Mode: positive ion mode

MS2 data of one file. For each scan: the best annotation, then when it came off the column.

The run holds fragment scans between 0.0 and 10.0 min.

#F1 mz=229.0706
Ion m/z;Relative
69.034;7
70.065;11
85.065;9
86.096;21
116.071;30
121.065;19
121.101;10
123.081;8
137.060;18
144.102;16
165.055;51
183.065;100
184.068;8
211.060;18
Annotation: Formula C10H12O6 ([M+H]+), rings plus double bonds: 5. No structure assigned. tR 1.5 min.
Annotated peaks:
- 211.060 C10H11O5+
- 183.065 C9H11O4+
- 165.055 C9H9O3+
- 137.060 C8H9O2+
- 123.081 C8H11O+
- 121.065 C8H9O+
- 85.065 C5H9O+
- 69.034 C4H5O+

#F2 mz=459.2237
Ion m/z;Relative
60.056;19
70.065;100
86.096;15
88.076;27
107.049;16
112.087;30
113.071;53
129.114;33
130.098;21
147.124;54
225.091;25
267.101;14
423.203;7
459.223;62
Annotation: Ion C23H31N4O6+, likely [M+H]+ of C23H30N4O6; structure open. Estimated probability 0.90. tR 2.7 min.
Annotated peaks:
- 459.223 C23H31N4O6+ precursor
- 423.203 C23H27N4O4+
- 267.101 C17H15O3+
- 225.091 C15H13O2+
- 147.124 C5H15N4O+
- 130.098 C5H12N3O+
- 129.114 C5H13N4+
- 113.071 C5H9N2O+
- 112.087 C5H10N3+
- 107.049 C7H7O+
- 88.076 C4H10NO+
- 86.096 C5H12N+
- 70.065 C4H8N+

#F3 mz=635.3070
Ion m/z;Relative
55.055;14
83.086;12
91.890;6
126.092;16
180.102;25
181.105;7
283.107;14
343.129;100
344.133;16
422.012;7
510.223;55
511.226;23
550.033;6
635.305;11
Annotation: Ion C34H43N4O8+, likely [M+H]+ of C34H42N4O8; structure open. Estimated probability 0.94. tR 3.3 min.
Annotated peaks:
- 635.305 C34H43N4O8+ precursor
- 510.223 C27H32N3O7+
- 343.129 C18H19N2O5+
- 283.107 C16H15N2O3+
- 180.102 C10H14NO2+
- 126.092 C7H12NO+
- 83.086 C6H11+
- 55.055 C4H7+

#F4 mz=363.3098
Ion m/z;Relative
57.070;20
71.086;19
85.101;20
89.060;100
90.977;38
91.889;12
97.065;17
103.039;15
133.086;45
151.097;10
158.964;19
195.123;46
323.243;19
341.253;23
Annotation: Ion C20H43O5+, likely [M+H]+ of C20H42O5; structure open. Estimated probability 0.92. tR 6.0 min.
Annotated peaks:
- 195.123 C8H19O5+
- 151.097 C6H15O4+
- 103.039 C4H7O3+
- 97.065 C6H9O+
- 85.101 C6H13+
- 71.086 C5H11+
- 57.070 C4H9+
Chance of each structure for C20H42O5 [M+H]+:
- 3,6,9,12-Tetraoxatetracosan-1-ol, CCCCCCCCCCCCOCCOCCOCCOCCO 0.30
- 2-[2-[2-[2-(3-methylundecoxy)ethoxy]ethoxy]ethoxy]ethanol, CCCCCCCCC(C)CCOCCOCCOCCOCCO 0.03
- 2-[2-[2-(2-dodecan-2-yloxyethoxy)ethoxy]ethoxy]ethanol, CCCCCCCCCCC(C)OCCOCCOCCOCCO 0.03
- none of these 0.64

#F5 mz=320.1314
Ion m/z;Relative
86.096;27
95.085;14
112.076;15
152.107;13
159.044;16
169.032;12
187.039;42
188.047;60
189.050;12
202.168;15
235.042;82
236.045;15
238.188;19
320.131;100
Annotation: Ion C17H22NO3S+, likely [M+H]+ of C17H21NO3S; structure open. Estimated probability 0.92. tR 4.0 min.
Annotated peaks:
- 320.131 C17H22NO3S+ precursor
- 235.042 C12H11O3S+
- 188.047 C11H8O3+•
- 187.039 C11H7O3+
- 169.032 C8H9O2S+
- 159.044 C10H7O2+
- 152.107 C9H14NO+
- 112.076 C6H10NO+
- 95.085 C7H11+
- 86.096 C5H12N+

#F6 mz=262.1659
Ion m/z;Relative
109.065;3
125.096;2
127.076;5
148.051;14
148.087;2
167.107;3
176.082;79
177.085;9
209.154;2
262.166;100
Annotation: Ion C13H20N5O+, likely [M+H]+ of C13H19N5O; structure open. Estimated probability 0.97. tR 2.6 min.
Annotated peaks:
- 262.166 C13H20N5O+ precursor
- 176.082 C9H10N3O+
- 148.051 C7H6N3O+
Chance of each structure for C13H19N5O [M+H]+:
- O=c1n(CCCN2CCNCC2)nc2ccccn12 (in silico) 0.15
- none of these 0.85

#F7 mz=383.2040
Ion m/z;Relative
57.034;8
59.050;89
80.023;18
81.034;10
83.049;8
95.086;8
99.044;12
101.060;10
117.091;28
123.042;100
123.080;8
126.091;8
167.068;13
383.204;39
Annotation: Ion C18H32NaO7+, likely [M+Na]+ of C18H32O7; structure open. This ion alone may not settle the call. Estimated probability 0.90. tR 3.4 min.
Annotated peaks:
- 383.204 C18H32NaO7+ precursor
- 167.068 C7H12NaO3+
- 123.080 C8H11O+
- 123.042 C5H8NaO2+
- 117.091 C6H13O2+
- 101.060 C5H9O2+
- 99.044 C5H7O2+
- 95.086 C7H11+
- 83.049 C5H7O+
- 81.034 C5H5O+
- 59.050 C3H7O+
- 57.034 C3H5O+

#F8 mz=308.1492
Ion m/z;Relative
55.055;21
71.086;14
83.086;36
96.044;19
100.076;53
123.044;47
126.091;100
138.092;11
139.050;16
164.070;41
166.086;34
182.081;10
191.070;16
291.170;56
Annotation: The ion is C16H22NO5+. Estimated probability 0.93. tR 2.9 min.
Annotated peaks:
- 191.070 C11H11O3+
- 182.081 C9H12NO3+
- 166.086 C9H12NO2+
- 164.070 C9H10NO2+
- 138.092 C8H12NO+
- 126.091 C7H12NO+
- 123.044 C7H7O2+
- 100.076 C5H10NO+
- 96.044 C5H6NO+
- 83.086 C6H11+
- 71.086 C5H11+
- 55.055 C4H7+

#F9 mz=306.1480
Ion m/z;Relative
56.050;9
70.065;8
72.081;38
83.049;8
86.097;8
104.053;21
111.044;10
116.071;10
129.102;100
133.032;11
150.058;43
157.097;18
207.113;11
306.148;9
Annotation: Ion C12H24N3O4S+, likely [M+H]+ of C12H23N3O4S; structure open. Estimated probability 0.96. tR 0.9 min.
Annotated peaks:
- 306.148 C12H24N3O4S+ precursor
- 207.113 C11H15N2O2+
- 157.097 C7H13N2O2+
- 150.058 C5H12NO2S+
- 133.032 C5H9O2S+
- 129.102 C6H13N2O+
- 116.071 C5H10NO2+
- 111.044 C6H7O2+
- 104.053 C4H10NS+
- 86.097 C5H12N+
- 83.049 C5H7O+
- 72.081 C4H10N+
- 70.065 C4H8N+
- 56.050 C3H6N+
Chance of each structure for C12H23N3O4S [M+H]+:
- Val-Gly-Met, CSCCC(NC(=O)CNC(=O)C(N)C(C)C)C(=O)O 0.23
- Gly-Val-Met, CSCCC(NC(=O)C(NC(=O)CN)C(C)C)C(=O)O 0.10
- none of these 0.67

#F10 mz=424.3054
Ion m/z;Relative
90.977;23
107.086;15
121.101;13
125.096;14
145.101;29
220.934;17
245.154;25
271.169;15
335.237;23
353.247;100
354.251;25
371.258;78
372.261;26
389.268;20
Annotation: Ion C24H42NO5+, likely [M+NH4]+ of C24H38O5; structure open. Estimated probability 0.99. tR 4.2 min.
Annotated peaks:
- 389.268 C24H37O4+
- 371.258 C24H35O3+
- 353.247 C24H33O2+
- 335.237 C24H31O+
- 145.101 C11H13+
- 125.096 C8H13O+
- 121.101 C9H13+
- 107.086 C8H11+
Chance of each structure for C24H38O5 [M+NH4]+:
- 3-alpha-7-beta-12-keto, CC(CCC(=O)O)C1CCC2C3C(O)CC4CC(O)CCC4(C)C3CC(=O)C12C 0.30
- 6alpha,7alpha-Dihydroxy-3-oxo-5beta-cholan-24-oic Acid, CC(CCC(=O)O)C1CCC2C3C(O)C(O)C4CC(=O)CCC4(C)C3CCC12C 0.04
- CC(CCC(=O)O)C1CCC2C3C(O)CC4CC(O)CCC4(C)C3C=C(O)C12C 0.04
- none of these 0.62

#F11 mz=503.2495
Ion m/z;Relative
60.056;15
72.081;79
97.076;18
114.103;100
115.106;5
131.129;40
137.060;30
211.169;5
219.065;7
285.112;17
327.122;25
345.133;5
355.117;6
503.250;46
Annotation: Ion C25H35N4O7+, likely [M+H]+ of C25H34N4O7; structure open. Estimated probability 0.95. tR 2.9 min.
Annotated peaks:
- 503.250 C25H35N4O7+ precursor
- 355.117 C20H19O6+
- 345.133 C19H21O6+
- 327.122 C19H19O5+
- 285.112 C17H17O4+
- 219.065 C12H11O4+
- 211.169 C13H23O2+
- 137.060 C8H9O2+
- 131.129 C5H15N4+
- 114.103 C5H12N3+
- 97.076 C5H9N2+
- 72.081 C4H10N+

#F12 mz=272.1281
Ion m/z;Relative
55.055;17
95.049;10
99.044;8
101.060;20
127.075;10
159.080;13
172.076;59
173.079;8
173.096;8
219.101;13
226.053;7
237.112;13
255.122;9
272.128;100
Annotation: The ion is C16H18NO3+. Estimated probability 0.97. tR 2.7 min.
Annotated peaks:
- 272.128 C16H18NO3+ precursor
- 219.101 C13H15O3+
- 173.096 C12H13O+
- 172.076 C11H10NO+
- 159.080 C11H11O+
- 127.075 C7H11O2+
- 101.060 C5H9O2+
- 99.044 C5H7O2+
- 95.049 C6H7O+
- 55.055 C4H7+

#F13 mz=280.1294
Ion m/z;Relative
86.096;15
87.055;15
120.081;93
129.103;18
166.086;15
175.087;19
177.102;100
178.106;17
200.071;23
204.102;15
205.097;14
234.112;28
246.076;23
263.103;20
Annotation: Ion C13H18N3O4+, likely [M+H]+ of C13H17N3O4; structure open. Likely class: Carboxylic acids and derivatives. Estimated probability 0.95. tR 0.9 min.
Annotated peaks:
- 263.103 C13H15N2O4+
- 205.097 C11H13N2O2+
- 204.102 C12H14NO2+
- 200.071 C12H10NO2+
- 177.102 C10H13N2O+
- 175.087 C10H11N2O+
- 166.086 C9H12NO2+
- 129.103 C6H13N2O+
- 120.081 C8H10N+
- 87.055 C3H7N2O+
- 86.096 C5H12N+
Chance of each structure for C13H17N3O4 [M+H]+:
- asparaginyl-phenylalanine, NC(=O)CC(N)C(=O)NC(Cc1ccccc1)C(=O)O 0.12
- Gly-Phe-Gly, NCC(=O)NC(Cc1ccccc1)C(=O)NCC(=O)O 0.05
- none of these 0.83

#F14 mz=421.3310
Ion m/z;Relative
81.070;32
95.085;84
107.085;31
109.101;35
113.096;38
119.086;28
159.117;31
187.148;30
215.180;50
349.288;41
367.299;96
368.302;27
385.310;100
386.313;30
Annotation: The ion is C26H45O4+. Estimated probability 1.00. tR 4.5 min.
Annotated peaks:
- 385.310 C26H41O2+
- 367.299 C26H39O+
- 349.288 C26H37+
- 215.180 C16H23+
- 187.148 C14H19+
- 159.117 C12H15+
- 119.086 C9H11+
- 113.096 C7H13O+
- 109.101 C8H13+
- 107.085 C8H11+
- 95.085 C7H11+
- 81.070 C6H9+

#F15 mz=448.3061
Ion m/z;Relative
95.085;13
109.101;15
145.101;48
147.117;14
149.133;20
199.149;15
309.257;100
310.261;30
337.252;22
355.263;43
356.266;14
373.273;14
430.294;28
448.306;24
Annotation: The ion is C26H42NO5+. Estimated probability 1.00. tR 4.2 min.
Annotated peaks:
- 448.306 C26H42NO5+ precursor
- 430.294 C26H40NO4+
- 373.273 C24H37O3+
- 355.263 C24H35O2+
- 337.252 C24H33O+
- 309.257 C23H33+
- 199.149 C15H19+
- 149.133 C11H17+
- 147.117 C11H15+
- 145.101 C11H13+
- 109.101 C8H13+
- 95.085 C7H11+

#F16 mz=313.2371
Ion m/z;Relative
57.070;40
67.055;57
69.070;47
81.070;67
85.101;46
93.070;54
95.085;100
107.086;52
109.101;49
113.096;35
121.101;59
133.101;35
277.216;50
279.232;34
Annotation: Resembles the [M+H-H2O]+ spectrum of FA 18:2;O (m/z 279.2319); the precursor differs by +H2O2. Ion formula C18H33O4+. Reads as two hydroxyls across a double bond. The scaffold is a hypothesis. tR 4.5 min.
Annotated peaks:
- 277.216 C18H29O2+
- 133.101 C10H13+
- 121.101 C9H13+
- 109.101 C8H13+
- 107.086 C8H11+
- 95.085 C7H11+
- 93.070 C7H9+
- 81.070 C6H9+
- 69.070 C5H9+
- 67.055 C5H7+
- 57.070 C4H9+

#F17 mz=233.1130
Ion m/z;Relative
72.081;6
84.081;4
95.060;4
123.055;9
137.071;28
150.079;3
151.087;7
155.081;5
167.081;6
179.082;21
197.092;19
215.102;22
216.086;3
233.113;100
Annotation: Ion C9H17N2O5+, likely [M+H]+ of C9H16N2O5; structure open. Estimated probability 0.97. tR 0.2 min.
Annotated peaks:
- 233.113 C9H17N2O5+ precursor
- 216.086 C9H14NO5+
- 215.102 C9H15N2O4+
- 197.092 C9H13N2O3+
- 179.082 C9H11N2O2+
- 167.081 C8H11N2O2+
- 155.081 C7H11N2O2+
- 151.087 C8H11N2O+
- 150.079 C8H10N2O+•
- 137.071 C7H9N2O+
- 123.055 C6H7N2O+
- 95.060 C5H7N2+
- 84.081 C5H10N+
- 72.081 C4H10N+
Chance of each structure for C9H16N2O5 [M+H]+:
- CC(O)c1ncc(C(O)C(O)C(O)CO)[nH]1 0.44
- none of these 0.56

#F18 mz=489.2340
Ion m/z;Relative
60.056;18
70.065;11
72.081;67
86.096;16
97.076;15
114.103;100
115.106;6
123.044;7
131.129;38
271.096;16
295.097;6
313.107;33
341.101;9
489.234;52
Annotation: Ion C24H33N4O7+, likely [M+H]+ of C24H32N4O7; structure open. Estimated probability 0.96. tR 2.7 min.
Annotated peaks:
- 489.234 C24H33N4O7+ precursor
- 313.107 C18H17O5+
- 295.097 C18H15O4+
- 271.096 C16H15O4+
- 131.129 C5H15N4+
- 123.044 C7H7O2+
- 114.103 C5H12N3+
- 97.076 C5H9N2+
- 86.096 C5H12N+
- 72.081 C4H10N+
- 70.065 C4H8N+

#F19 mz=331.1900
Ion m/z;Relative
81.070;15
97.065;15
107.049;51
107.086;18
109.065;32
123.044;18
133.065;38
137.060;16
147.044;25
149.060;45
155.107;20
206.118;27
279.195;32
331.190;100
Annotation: The ion is C20H27O4+. Estimated probability 0.98. tR 3.5 min.
Annotated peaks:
- 331.190 C20H27O4+ precursor
- 155.107 C9H15O2+
- 149.060 C9H9O2+
- 147.044 C9H7O2+
- 137.060 C8H9O2+
- 133.065 C9H9O+
- 123.044 C7H7O2+
- 109.065 C7H9O+
- 107.086 C8H11+
- 107.049 C7H7O+
- 97.065 C6H9O+
- 81.070 C6H9+

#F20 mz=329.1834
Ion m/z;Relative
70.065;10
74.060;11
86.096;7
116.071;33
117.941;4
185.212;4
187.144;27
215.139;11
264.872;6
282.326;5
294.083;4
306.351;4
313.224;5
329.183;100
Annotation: The ion is C17H26N2NaO3+. This ion alone may not settle the call. Estimated probability 0.94. tR 1.7 min.
Annotated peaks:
- 329.183 C17H26N2NaO3+ precursor
- 215.139 C10H19N2O3+
- 187.144 C9H19N2O2+
- 116.071 C5H10NO2+
- 86.096 C5H12N+
- 74.060 C3H8NO+
- 70.065 C4H8N+
